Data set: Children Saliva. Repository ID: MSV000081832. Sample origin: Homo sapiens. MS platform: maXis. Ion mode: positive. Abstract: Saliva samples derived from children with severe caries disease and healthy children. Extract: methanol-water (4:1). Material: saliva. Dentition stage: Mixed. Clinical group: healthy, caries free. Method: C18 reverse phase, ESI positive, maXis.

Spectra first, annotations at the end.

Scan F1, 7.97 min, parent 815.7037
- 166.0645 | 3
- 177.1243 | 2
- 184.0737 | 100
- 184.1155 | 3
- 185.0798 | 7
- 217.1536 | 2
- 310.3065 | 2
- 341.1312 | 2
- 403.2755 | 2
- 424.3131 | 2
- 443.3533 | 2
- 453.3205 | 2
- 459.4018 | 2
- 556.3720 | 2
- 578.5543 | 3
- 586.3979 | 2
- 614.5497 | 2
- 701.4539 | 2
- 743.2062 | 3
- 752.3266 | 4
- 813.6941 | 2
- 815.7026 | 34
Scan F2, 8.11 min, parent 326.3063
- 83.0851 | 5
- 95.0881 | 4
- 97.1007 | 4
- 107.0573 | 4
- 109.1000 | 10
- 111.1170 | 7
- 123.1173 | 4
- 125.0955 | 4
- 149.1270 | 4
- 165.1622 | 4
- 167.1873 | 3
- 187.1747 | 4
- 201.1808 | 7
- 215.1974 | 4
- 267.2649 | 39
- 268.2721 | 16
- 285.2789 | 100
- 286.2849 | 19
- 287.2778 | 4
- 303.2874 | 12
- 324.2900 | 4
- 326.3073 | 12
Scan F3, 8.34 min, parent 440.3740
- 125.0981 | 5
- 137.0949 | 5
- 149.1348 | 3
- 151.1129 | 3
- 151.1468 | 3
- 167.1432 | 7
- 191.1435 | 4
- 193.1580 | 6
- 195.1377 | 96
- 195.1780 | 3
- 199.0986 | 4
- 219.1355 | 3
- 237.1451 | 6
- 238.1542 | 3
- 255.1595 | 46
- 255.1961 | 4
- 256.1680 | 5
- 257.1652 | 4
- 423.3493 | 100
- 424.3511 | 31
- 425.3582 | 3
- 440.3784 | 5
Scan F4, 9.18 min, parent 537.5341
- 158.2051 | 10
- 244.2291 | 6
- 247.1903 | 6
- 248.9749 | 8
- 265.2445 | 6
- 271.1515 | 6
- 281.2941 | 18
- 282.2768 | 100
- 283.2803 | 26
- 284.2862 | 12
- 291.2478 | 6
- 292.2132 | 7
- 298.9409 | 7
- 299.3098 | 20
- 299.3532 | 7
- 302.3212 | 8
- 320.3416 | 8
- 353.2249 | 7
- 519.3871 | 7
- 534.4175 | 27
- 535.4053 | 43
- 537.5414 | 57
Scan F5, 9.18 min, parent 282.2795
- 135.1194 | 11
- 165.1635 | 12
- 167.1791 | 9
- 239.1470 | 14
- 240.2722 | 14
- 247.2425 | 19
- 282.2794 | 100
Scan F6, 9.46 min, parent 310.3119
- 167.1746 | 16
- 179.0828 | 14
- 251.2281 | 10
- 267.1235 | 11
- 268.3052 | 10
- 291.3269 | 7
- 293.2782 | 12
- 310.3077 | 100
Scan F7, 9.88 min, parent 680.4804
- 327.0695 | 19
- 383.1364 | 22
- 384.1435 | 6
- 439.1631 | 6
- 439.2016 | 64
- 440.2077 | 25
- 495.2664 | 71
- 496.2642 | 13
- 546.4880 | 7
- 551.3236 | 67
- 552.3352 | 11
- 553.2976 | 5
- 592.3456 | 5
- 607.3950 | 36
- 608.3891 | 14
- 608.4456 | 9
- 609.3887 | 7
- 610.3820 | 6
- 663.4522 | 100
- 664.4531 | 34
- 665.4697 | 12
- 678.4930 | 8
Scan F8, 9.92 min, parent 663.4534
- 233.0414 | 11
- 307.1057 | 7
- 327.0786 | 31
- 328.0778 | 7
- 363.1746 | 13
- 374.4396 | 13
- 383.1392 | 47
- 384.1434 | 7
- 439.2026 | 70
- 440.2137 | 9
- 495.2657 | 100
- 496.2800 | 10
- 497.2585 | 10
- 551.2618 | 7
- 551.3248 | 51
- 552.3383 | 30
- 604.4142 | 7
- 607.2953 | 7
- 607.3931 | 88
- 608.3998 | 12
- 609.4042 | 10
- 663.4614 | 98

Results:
F1 (815.7037): Lipid: SM 42:1;O2 (C47H95N2O6P, [M+H]+).
Peaks: 815.7026: precursor | 184.0737: C5H15NO4P+
F2 (326.3063): Composition C20H40NO2+; not identified further.
Peaks: 326.3073: precursor | 285.2789: C18H37O2+ (C2H3N lost) | 123.1173: C9H15+ | 111.1170: C8H15+ | 109.1000: C8H13+ | 83.0851: C6H11+
F3 (440.3740): Composition C26H50NO4+; not identified further. Class: Fatty Acyls.
Peaks: 423.3493: C26H47O4+ (NH3 lost) | 255.1595: C14H23O4+ | 195.1377: C12H19O2+ | 193.1580: C13H21O+ | 167.1432: C11H19O+ | 137.0949: C9H13O+
F4 (537.5341): No annotation.
F5 (282.2795): Composition C18H36NO+; not identified further. May be an in-source fragment.
Peaks: 282.2794: precursor | 247.2425: C18H31+ (H2O + NH3 lost) | 167.1791: C12H23+ | 165.1635: C12H21+
F6 (310.3119): Unknown.
F7 (680.4804): Composition C42H67NO4P+; not identified further. Class: Organic phosphoric acids and derivatives.
Peaks: 663.4522: C42H64O4P+ (NH3 lost) | 608.3891: C37H55NO4P+ (C5H12 lost) | 552.3352: C34H49O4P+• | 496.2642: C29H39NO4P+ | 495.2664: C30H40O4P+ | 439.2016: C26H32O4P+
F8 (663.4534): Formula C42H63O4P, ion [M+H]+. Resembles Tris(2,4-di-tert-butylphenyl)phosphate (CC(C)(C)c1ccc(OP(=O)(Oc2ccc(C(C)(C)C)cc2C(C)(C)C)Oc2ccc(C(C)(C)C)cc2C(C)(C)C)c(C(C)(C)C)c1) but not peak for peak; possibly an isomer. Co-elutes with F7, which gives this ion as a fragment: possibly formed in the source.
Peaks: 608.3998: C38H57O4P+• | 607.3931: C38H56O4P+ (C4H8 lost) | 552.3383: C34H49O4P+• | 551.3248: C34H48O4P+ | 495.2657: C30H40O4P+ | 439.2026: C26H32O4P+ | 383.1392: C22H24O4P+
